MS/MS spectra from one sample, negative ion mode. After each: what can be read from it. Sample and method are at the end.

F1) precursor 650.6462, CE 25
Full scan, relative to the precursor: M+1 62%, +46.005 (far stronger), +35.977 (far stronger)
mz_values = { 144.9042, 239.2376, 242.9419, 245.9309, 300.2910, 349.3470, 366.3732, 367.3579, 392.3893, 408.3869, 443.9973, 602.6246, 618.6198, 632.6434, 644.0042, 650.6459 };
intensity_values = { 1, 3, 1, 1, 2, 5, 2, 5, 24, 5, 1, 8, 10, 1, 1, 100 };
Ion formula C42H84NO3-; adduct and structure open. Likely class: Sphingolipids. Retention 880 s.
Peaks: m/z 239.2376 C16H31O- | m/z 300.2910 C18H38NO2- | m/z 349.3470 C24H45O- | m/z 366.3732 C24H48NO- | m/z 367.3579 C24H47O2- | m/z 392.3893 C26H50NO- | m/z 602.6246 C41H80NO- (CH4O2 lost) | m/z 618.6198 C41H80NO2- (CH4O lost) | m/z 650.6459 precursor

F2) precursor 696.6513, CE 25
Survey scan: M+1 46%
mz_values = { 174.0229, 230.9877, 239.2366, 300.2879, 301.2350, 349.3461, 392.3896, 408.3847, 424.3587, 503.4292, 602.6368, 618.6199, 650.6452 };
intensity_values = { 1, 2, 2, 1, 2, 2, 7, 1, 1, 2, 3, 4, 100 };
[M+HCOO]- of C42H85NO3. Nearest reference: Cer 42:0;O2; the fit is partial. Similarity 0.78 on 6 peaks. Retention 881 s.
Peaks: m/z 392.3896 C26H50NO- | m/z 408.3847 C26H50NO2- | m/z 650.6452 C42H84NO3- (CH2O2 lost)

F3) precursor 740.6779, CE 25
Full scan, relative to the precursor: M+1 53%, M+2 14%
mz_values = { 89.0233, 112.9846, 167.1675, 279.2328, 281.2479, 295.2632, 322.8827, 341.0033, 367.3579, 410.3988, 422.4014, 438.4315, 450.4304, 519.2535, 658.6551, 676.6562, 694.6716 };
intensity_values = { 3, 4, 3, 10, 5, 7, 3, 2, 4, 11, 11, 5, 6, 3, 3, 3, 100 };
Ion formula C45H90NO6-; adduct and structure open. Likely class: Sphingolipids. Retention 882 s.
Peaks: m/z 279.2328 C18H31O2- | m/z 281.2479 C18H33O2- | m/z 295.2632 C19H35O2- | m/z 367.3579 C24H47O2- | m/z 410.3988 C26H52NO2- | m/z 438.4315 C28H56NO2- | m/z 450.4304 C29H56NO2- | m/z 694.6716 C44H88NO4- (CH2O2 lost)

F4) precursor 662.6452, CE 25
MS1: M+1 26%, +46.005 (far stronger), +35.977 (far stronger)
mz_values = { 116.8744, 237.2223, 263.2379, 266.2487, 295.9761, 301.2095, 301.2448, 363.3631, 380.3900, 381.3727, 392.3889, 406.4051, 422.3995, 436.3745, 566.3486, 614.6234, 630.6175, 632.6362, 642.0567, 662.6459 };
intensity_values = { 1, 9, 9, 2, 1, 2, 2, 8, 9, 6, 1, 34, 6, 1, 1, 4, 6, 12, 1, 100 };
Ion formula C43H84NO3-; adduct and structure open. Retention 886 s.
Peaks: m/z 237.2223 C16H29O- | m/z 263.2379 C18H31O- | m/z 266.2487 C17H32NO- | m/z 363.3631 C25H47O- | m/z 380.3900 C25H50NO- | m/z 381.3727 C25H49O2- | m/z 406.4051 C27H52NO- | m/z 422.3995 C27H52NO2- | m/z 614.6234 C42H80NO- (CH4O2 lost) | m/z 630.6175 C42H80NO2- (CH4O lost) | m/z 632.6362 C42H82NO2- (CH2O lost) | m/z 662.6459 precursor

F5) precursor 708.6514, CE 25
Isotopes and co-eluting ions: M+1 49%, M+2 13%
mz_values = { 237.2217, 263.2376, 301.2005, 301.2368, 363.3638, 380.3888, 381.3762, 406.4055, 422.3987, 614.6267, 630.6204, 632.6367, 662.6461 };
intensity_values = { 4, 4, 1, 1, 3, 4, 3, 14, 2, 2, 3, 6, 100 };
Ion formula C44H86NO5-; adduct and structure open. Likely class: Sphingolipids. Retention 887 s.
Peaks: m/z 237.2217 C16H29O- | m/z 406.4055 C27H52NO- | m/z 662.6461 C43H84NO3- (CH2O2 lost)

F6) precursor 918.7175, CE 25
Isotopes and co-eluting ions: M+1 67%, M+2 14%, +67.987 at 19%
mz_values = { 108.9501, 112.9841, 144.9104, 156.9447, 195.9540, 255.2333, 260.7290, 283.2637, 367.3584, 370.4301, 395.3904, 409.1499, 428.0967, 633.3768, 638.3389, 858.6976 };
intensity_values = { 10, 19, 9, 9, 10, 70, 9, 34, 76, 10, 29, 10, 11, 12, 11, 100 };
Lipid: PC 42:0 (C50H100NO8P, [M+HCOO]-). Sum composition; the individual chains are not resolved. Retention 888 s.
Peaks: m/z 255.2333 C16H31O2- | m/z 283.2637 C18H35O2- | m/z 367.3584 C24H47O2- | m/z 858.6976 C49H97NO8P- (C2H4O2 lost)

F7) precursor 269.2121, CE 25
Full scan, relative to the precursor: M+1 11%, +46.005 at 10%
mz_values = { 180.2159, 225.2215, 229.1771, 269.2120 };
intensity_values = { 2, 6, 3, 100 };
Ion formula C16H29O3-; adduct and structure open. Retention 899 s.
Peaks: m/z 225.2215 C15H29O- (CO2 lost) | m/z 269.2120 precursor

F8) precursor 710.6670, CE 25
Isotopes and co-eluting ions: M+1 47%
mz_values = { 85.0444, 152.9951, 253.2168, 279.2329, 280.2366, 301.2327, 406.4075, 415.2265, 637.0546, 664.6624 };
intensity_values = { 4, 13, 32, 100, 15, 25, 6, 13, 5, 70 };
Ion formula C44H88NO5-; adduct and structure open. Likely class: Sphingolipids. Retention 905 s.
Peaks: m/z 253.2168 C16H29O2- | m/z 279.2329 C18H31O2- | m/z 664.6624 C43H86NO3- (CH2O2 lost)

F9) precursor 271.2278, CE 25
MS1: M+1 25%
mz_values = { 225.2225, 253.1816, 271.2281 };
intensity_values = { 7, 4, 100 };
Ion formula C16H31O3-; adduct and structure open. Retention 913 s.
Peaks: m/z 225.2225 C15H29O- (CH2O2 lost) | m/z 271.2281 precursor

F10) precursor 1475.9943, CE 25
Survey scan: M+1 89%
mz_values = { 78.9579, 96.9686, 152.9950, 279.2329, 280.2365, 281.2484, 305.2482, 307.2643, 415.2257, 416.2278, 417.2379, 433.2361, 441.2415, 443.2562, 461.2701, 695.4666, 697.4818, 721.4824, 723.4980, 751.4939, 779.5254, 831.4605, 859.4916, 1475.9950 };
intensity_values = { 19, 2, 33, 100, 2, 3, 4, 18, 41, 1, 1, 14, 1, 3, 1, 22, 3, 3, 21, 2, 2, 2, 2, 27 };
Unknown. Retention 930 s.

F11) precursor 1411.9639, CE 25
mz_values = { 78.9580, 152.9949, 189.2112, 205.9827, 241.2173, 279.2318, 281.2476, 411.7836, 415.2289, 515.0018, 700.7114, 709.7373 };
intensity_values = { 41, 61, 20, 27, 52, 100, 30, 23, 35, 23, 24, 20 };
Not annotated. Retention 936 s.

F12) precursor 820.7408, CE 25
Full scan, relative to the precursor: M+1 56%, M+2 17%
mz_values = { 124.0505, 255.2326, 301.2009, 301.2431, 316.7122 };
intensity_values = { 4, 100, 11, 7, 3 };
Ion formula C51H98NO6-; adduct and structure open. Likely class: Fatty Acyls. Retention 938 s.
Peaks: m/z 255.2326 C16H31O2- | m/z 301.2009 C16H29O5-

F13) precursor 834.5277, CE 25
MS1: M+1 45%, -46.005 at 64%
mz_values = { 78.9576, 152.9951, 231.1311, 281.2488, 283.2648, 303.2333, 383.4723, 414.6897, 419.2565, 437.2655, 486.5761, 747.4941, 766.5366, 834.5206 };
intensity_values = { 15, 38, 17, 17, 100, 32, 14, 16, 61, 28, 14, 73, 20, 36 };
Ion formula C46H77NO10P-; adduct and structure open. Likely class: Glycerophospholipids. Retention 941 s.
Peaks: m/z 152.9951 C3H6O5P- | m/z 281.2488 C18H33O2- | m/z 283.2648 C18H35O2- | m/z 303.2333 C20H31O2- | m/z 419.2565 C21H40O6P- | m/z 834.5206 precursor

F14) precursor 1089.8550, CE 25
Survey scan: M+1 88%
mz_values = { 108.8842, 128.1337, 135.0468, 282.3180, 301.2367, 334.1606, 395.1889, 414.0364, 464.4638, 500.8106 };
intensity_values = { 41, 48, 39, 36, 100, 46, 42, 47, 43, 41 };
No annotation. Retention 951 s.

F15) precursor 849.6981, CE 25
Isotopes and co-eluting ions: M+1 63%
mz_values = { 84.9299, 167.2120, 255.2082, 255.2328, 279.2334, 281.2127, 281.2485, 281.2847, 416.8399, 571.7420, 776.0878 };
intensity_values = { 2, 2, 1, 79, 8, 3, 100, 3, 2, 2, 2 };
Best ion formula, uncertain: C55H93O6-. Retention 959 s.
Peaks: m/z 255.2328 C16H31O2- | m/z 279.2334 C18H31O2- | m/z 281.2485 C18H33O2-

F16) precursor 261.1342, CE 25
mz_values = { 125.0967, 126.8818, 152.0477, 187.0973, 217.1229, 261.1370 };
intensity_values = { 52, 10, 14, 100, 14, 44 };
Ion formula C12H21O6-; adduct and structure open. Retention 963 s.
Peaks: m/z 125.0967 C8H13O- | m/z 187.0973 C9H15O4- (C3H6O2 lost) | m/z 261.1370 precursor

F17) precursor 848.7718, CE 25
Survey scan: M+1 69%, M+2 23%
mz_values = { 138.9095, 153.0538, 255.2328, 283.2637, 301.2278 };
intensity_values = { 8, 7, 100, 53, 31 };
Ion formula C53H102NO6-; adduct and structure open. Likely class: Fatty Acyls. Retention 965 s.
Peaks: m/z 255.2328 C16H31O2- | m/z 283.2637 C18H35O2-

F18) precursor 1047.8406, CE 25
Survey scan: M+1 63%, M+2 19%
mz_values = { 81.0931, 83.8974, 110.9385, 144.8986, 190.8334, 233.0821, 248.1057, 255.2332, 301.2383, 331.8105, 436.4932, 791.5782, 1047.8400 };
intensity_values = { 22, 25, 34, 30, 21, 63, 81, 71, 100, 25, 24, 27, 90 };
No confident match or formula. Retention 999 s.

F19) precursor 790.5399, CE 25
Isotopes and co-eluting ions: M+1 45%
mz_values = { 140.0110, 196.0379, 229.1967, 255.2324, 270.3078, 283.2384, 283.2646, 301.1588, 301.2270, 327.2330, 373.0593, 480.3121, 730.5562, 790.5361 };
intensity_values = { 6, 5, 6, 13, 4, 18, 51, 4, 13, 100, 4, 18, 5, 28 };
Level 3: PE 18:0_22:6 | C45H78NO8P | [M-H]-. Retention 1007 s.
Peaks: m/z 140.0110 C2H7NO4P- | m/z 196.0379 C5H11NO5P- | m/z 229.1967 C17H25- | m/z 255.2324 C16H31O2- | m/z 283.2646 C18H35O2- | m/z 327.2330 C22H31O2- | m/z 480.3121 C30H42NO4- | m/z 790.5361 precursor

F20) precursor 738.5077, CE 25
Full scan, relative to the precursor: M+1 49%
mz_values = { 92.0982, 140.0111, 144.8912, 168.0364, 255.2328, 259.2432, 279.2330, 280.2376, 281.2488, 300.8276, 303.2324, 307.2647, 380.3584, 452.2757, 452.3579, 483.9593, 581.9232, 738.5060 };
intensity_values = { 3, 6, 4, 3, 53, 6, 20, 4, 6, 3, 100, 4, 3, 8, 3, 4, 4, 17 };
PE 36:4, C41H74NO8P, [M-H]-; phosphatidylethanolamine by its class-specific fragments. Retention 1007 s.
Peaks: m/z 140.0111 C2H7NO4P- | m/z 255.2328 C16H31O2- | m/z 259.2432 C19H31- | m/z 279.2330 C18H31O2- | m/z 281.2488 C18H33O2- | m/z 303.2324 C20H31O2- | m/z 307.2647 C20H35O2- | m/z 738.5060 precursor

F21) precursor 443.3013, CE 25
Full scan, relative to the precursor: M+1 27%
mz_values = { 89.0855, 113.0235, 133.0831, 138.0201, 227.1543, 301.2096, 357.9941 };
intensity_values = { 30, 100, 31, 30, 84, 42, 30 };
Not annotated. Retention 1010 s.

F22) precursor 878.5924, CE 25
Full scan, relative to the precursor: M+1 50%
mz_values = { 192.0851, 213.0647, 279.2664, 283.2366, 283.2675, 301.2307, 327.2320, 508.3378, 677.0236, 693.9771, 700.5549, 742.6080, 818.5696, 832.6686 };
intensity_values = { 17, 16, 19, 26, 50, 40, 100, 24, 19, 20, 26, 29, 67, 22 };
Lipid PC 40:6 (C48H84NO8P, [M+HCOO]-); chains and positions are not fixed. Retention 1023 s.
Peaks: m/z 213.0647 C9H11NO5-• | m/z 327.2320 C22H31O2- | m/z 700.5549 C44H77O4P-• | m/z 818.5696 C47H81NO8P- (C2H4O2 lost)

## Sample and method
Mass spectrometer: Thermo Q Exactive Plus Orbitrap
Method: negative mode, reversed phase C18
Run type: pooled QC
Run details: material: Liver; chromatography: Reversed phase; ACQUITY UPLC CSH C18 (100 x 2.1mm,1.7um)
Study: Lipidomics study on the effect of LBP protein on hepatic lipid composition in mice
